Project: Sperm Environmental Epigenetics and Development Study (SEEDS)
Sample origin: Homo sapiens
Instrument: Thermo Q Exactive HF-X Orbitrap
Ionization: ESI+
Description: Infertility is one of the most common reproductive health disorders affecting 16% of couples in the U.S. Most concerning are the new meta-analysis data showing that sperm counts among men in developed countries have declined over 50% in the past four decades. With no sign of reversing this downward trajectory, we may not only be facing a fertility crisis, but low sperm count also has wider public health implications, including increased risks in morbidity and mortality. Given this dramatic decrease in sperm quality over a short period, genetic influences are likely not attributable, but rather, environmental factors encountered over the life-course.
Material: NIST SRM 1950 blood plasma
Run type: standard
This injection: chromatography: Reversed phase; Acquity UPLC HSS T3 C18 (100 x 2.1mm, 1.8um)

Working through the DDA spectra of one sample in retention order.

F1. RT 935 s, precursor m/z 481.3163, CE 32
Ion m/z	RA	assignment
449.2906	78.6	C26H41O6+ (CH4O lost)
431.2779	35.8
413.2681	21.6	C26H37O4+ (CH8O3 lost)
395.2607	11.1
305.2480	14.4	C20H33O2+
287.2375	100.0	C20H31O+
285.2225	29.3	C20H29O+
269.2269	46.6	C20H29+
259.2486	14.9
245.2300	16.6
203.1801	46.0	C15H23+
201.1611	11.1
199.1481	13.3	C15H19+
189.1651	21.1
187.1497	11.1
185.1326	19.0	C14H17+
177.1635	11.1	C13H21+
175.1494	16.0
171.1171	23.1	C13H15+
161.1330	11.3	C12H17+
159.1183	11.9
147.1175	15.5	C11H15+
145.1012	15.8	C11H13+
133.1016	29.7	C10H13+
131.0860	20.1	C10H11+
121.1009	22.9	C9H13+
119.0858	29.9	C9H11+
107.0850	11.2	C8H11+
105.0700	15.1	C8H9+
104.1071	22.9
95.0857	16.9	C7H11+
93.0705	15.4	C7H9+
91.0540	14.7	C7H7+
85.0286	15.0	C4H5O2+
81.0698	20.7	C6H9+
67.0545	15.6	C5H7+
Which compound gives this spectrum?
C27H45O7+; most likely C27H44O7 as [M+H]+. No structure assigned. Estimated probability 0.94.

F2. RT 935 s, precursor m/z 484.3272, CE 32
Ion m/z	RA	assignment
431.2784	31.3	C26H39O5+ (2 H2O + NH3 lost)
287.2382	41.2	C20H31O+
269.2285	49.2
203.1798	90.3	C15H23+
201.1648	36.5	C15H21+
185.1306	41.2
175.1479	32.8	C13H19+
171.1156	45.1
161.1324	32.0	C12H17+
159.1175	35.6	C12H15+
157.1027	40.2
147.1170	45.8	C11H15+
145.1014	47.7	C11H13+
143.0852	37.7	C11H11+
135.1165	41.1	C10H15+
133.1011	80.1	C10H13+
131.0860	82.6	C10H11+
129.0704	29.8	C10H9+
121.1012	71.6	C9H13+
119.0855	100.0	C9H11+
117.0697	48.1	C9H9+
109.1017	48.9	C8H13+
109.0286	31.7	C6H5O2+
107.0856	50.2	C8H11+
105.0699	90.7	C8H9+
97.0283	37.7	C5H5O2+
95.0854	87.8	C7H11+
93.0699	67.9	C7H9+
91.0543	76.1	C7H7+
85.0283	33.1	C4H5O2+
81.0701	96.4	C6H9+
81.0340	51.0	C5H5O+
79.0545	57.0	C6H7+
69.0701	33.4	C5H9+
69.0338	32.2	C4H5O+
67.0544	78.9	C5H7+
Which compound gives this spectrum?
Best ion formula, uncertain: C26H46NO7+. Estimated probability 0.87.

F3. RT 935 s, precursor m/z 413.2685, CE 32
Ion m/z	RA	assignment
413.2698	100.0	precursor
395.2590	20.0	C26H35O3+ (H2O lost)
377.2487	6.8	C26H33O2+ (2 H2O lost)
367.2653	3.4
353.2512	3.1
301.1418	5.1
195.1179	2.7	C15H15+
185.1341	2.8
185.0963	3.0	C13H13O+
183.1181	4.6
181.0997	3.1
171.1180	3.7	C13H15+
169.1010	4.7	C13H13+
157.1023	4.6	C12H13+
155.0848	2.9	C12H11+
145.1014	5.9	C11H13+
143.0861	4.5	C11H11+
133.1010	3.3	C10H13+
131.0857	6.0	C10H11+
129.0704	3.6	C10H9+
121.1012	2.8	C9H13+
119.0856	4.5	C9H11+
117.0700	4.2	C9H9+
111.0443	3.7	C6H7O2+
107.0857	3.4	C8H11+
105.0699	4.4	C8H9+
97.0285	2.8	C5H5O2+
95.0858	4.1	C7H11+
95.0491	2.5	C6H7O+
93.0699	5.0	C7H9+
91.0541	4.3	C7H7+
81.0700	5.2	C6H9+
81.0331	3.3	C5H5O+
79.0548	3.2	C6H7+
69.0701	2.9	C5H9+
67.0545	3.6	C5H7+
What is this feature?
Composition C26H37O4+; not identified further. Estimated probability 0.93. May be an in-source fragment of F1.

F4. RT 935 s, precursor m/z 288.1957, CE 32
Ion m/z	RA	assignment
270.2804	19.6
240.0989	6.3
184.0743	9.5
135.0806	19.8	C9H11O+
119.0857	51.2	C9H11+
107.0501	9.0	C7H7O+
106.0865	100.0
104.1070	6.0
102.0910	7.8
88.0758	68.0
85.1011	9.0	C6H13+
72.0665	6.0
71.0858	18.6	C5H11+
70.0653	18.0
57.0702	25.7	C4H9+
Annotation?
Composition C18H26NO2+; not identified further. Estimated probability 1.00.

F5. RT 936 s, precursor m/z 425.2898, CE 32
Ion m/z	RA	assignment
407.2761	75.5
389.2703	85.2	C24H37O4+ (2 H2O lost)
371.2569	89.2
365.1872	31.5
353.2476	27.2	C24H33O2+ (H8O4 lost)
305.2494	23.9
263.2373	34.8	C18H31O+
261.2202	35.5
163.1485	28.4	C12H19+
161.1326	32.8	C12H17+
159.1167	23.5	C12H15+
149.1334	42.4	C11H17+
147.1173	37.1	C11H15+
145.1030	32.9
135.1167	38.8	C10H15+
133.1010	36.3	C10H13+
131.0854	24.9	C10H11+
127.0386	42.7	C6H7O3+
123.1168	41.9	C9H15+
121.1014	53.3	C9H13+
119.0852	44.4	C9H11+
109.1007	49.3	C8H13+
109.0283	28.2	C6H5O2+
107.0855	42.6	C8H11+
105.0698	53.6	C8H9+
99.0440	26.2	C5H7O2+
97.0287	100.0	C5H5O2+
95.0860	99.5	C7H11+
93.0699	40.9	C7H9+
91.0541	33.6	C7H7+
83.0856	29.4	C6H11+
81.0700	99.9	C6H9+
81.0334	51.4	C5H5O+
69.0702	39.4	C5H9+
69.0334	42.3	C4H5O+
67.0544	51.8	C5H7+
Identity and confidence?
Composition C24H41O6+; not identified further. Estimated probability 0.99.

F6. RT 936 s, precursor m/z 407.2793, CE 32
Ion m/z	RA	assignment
407.2830	100.0	precursor
389.2679	54.5	C24H37O4+ (H2O lost)
371.2588	58.2	C24H35O3+ (2 H2O lost)
353.2478	15.8	C24H33O2+ (3 H2O lost)
343.2608	18.7
333.2425	9.5
317.2464	17.9
303.2295	14.4
275.2365	12.1
175.1481	15.4	C13H19+
173.1327	10.5	C13H17+
163.1485	9.1	C12H19+
149.1323	9.0	C11H17+
147.1168	12.4	C11H15+
145.1018	16.2	C11H13+
135.1173	14.3	C10H15+
133.1017	14.0	C10H13+
131.0860	21.0	C10H11+
127.0389	15.2
121.1008	23.8	C9H13+
119.0853	19.9	C9H11+
109.1011	20.4	C8H13+
109.0287	10.4
107.0853	20.7	C8H11+
105.0701	18.6	C8H9+
97.1012	11.2
97.0288	10.7
95.0856	33.7	C7H11+
93.0696	25.6	C7H9+
83.0847	9.7	C6H11+
81.0702	33.2	C6H9+
81.0333	22.7
79.0541	16.2	C6H7+
69.0699	15.4	C5H9+
69.0336	19.2
67.0543	21.1	C5H7+
Which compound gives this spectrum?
Level 3: related to the [M+H-H2O]+ ion of Deoxycholic acid, CC(CCC(=O)O)C1CCC2C3CCC4CC(O)CCC4(C)C3CC(O)C12C, with +O2 (+31.9898 Da). That gives C24H39O5+. Treat the relationship as a lead only. Possibly an in-source product of F5.

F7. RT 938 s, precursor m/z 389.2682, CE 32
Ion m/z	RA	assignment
389.2675	100.0	precursor
371.2580	24.6	C24H35O3+ (H2O lost)
353.2476	7.1	C24H33O2+ (2 H2O lost)
343.2637	6.0	C23H35O2+ (CH2O2 lost)
329.2473	4.0	C22H33O2+ (C2H4O2 lost)
187.1484	2.5	C14H19+
185.1325	2.0	C14H17+
173.1325	3.0	C13H17+
161.1324	2.1	C12H17+
159.1167	3.2	C12H15+
157.1011	2.3	C12H13+
147.1171	2.8	C11H15+
145.1015	4.8	C11H13+
143.0854	2.6	C11H11+
135.1164	2.1	C10H15+
133.1011	3.6	C10H13+
131.0856	6.1	C10H11+
123.0439	2.6	C7H7O2+
121.1012	3.1	C9H13+
121.0649	2.0	C8H9O+
119.0857	4.5	C9H11+
117.0701	3.0	C9H9+
109.1011	2.9	C8H13+
107.0856	3.7	C8H11+
105.0699	4.8	C8H9+
97.0287	2.5	C5H5O2+
95.0855	5.7	C7H11+
93.0699	4.2	C7H9+
91.0544	3.1	C7H7+
83.0856	2.0	C6H11+
81.0700	5.4	C6H9+
81.0336	4.3	C5H5O+
79.0542	2.6	C6H7+
69.0700	2.6	C5H9+
69.0336	3.8	C4H5O+
67.0544	3.5	C5H7+
Which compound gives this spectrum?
Composition C24H37O4+; not identified further. Estimated probability 1.00.

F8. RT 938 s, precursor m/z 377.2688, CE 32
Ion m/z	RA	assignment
377.2686	100.0	precursor
359.2571	6.1
349.1827	11.2
285.2214	57.9	C20H29O+ (C3H8O3 lost)
267.2111	35.5	C20H27+
243.2152	7.2
211.1484	7.2
201.1641	21.5	C15H21+
199.1481	7.6	C15H19+
197.1331	7.2	C15H17+
187.1478	15.2	C14H19+
185.1325	9.0	C14H17+
183.1172	8.6	C14H15+
175.1485	12.2	C13H19+
173.1325	15.7	C13H17+
171.1170	8.1	C13H15+
161.1329	12.4	C12H17+
159.1172	14.6	C12H15+
157.1015	6.9	C12H13+
147.1171	10.9	C11H15+
145.1012	15.0	C11H13+
135.1168	12.4	C10H15+
133.1014	14.5	C10H13+
131.0859	14.8	C10H11+
121.1013	12.0	C9H13+
119.0857	13.6	C9H11+
117.0699	7.9	C9H9+
109.1017	9.4	C8H13+
107.0856	7.5	C8H11+
105.0699	8.5	C8H9+
95.0856	11.3	C7H11+
93.0701	10.6	C7H9+
91.0545	8.2	C7H7+
81.0700	13.0	C6H9+
79.0543	7.0	C6H7+
67.0544	7.9	C5H7+
Annotation?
Composition C23H37O4+; not identified further. Possibly formed in the source. Estimated probability 1.00.

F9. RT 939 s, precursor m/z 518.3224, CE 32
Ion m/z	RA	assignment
518.3221	21.4	precursor
459.2485	57.4	C21H41NaO7P+ (C3H9N lost)
313.2738	8.7	C19H37O3+
146.9819	18.8	C2H5NaO4P+
104.1071	100.0	C5H14NO+
86.0965	14.6	C5H12N+
Annotation?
LPC 16:0, C24H50NO7P, [M+Na]+ (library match). Branching and the place of the chain on the backbone are not determined.

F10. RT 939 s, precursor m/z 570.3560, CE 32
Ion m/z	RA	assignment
570.3559	19.9	precursor
552.3447	5.8	C30H51NO6P+ (H2O lost)
184.0736	100.0	C5H15NO4P+
125.0000	9.8	C2H6O4P+
104.1071	67.6	C5H14NO+
86.0965	17.0	C5H12N+
60.0811	4.5	C3H10N+
Which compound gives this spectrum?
Lipid: LPC 22:5 (C30H52NO7P, [M+H]+).

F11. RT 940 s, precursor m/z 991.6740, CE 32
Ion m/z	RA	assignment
496.3392	44.3	C24H51NO7P+
478.3290	6.1	C24H49NO6P+
184.0732	82.3	C5H15NO4P+
124.9998	10.9	C2H6O4P+
104.1069	100.0	C5H14NO+
86.0964	24.2	C5H12N+
71.0730	2.3
What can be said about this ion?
Composition C48H101N2O14P2+; not identified further. Class: Glycerophospholipids. Estimated probability 0.98.

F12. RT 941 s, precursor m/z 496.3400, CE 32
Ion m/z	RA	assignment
496.3399	21.4	precursor
478.3297	7.7	C24H49NO6P+ (H2O lost)
313.2740	3.1
184.0736	100.0	C5H15NO4P+
125.0001	8.6	C2H6O4P+
104.1071	71.4	C5H14NO+
86.0965	16.6	C5H12N+
60.0811	4.3	C3H10N+
What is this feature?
[M+H]+ of LPC 16:0, C24H50NO7P (rule-based lipid annotation). Branching and the place of the chain on the backbone are not determined.
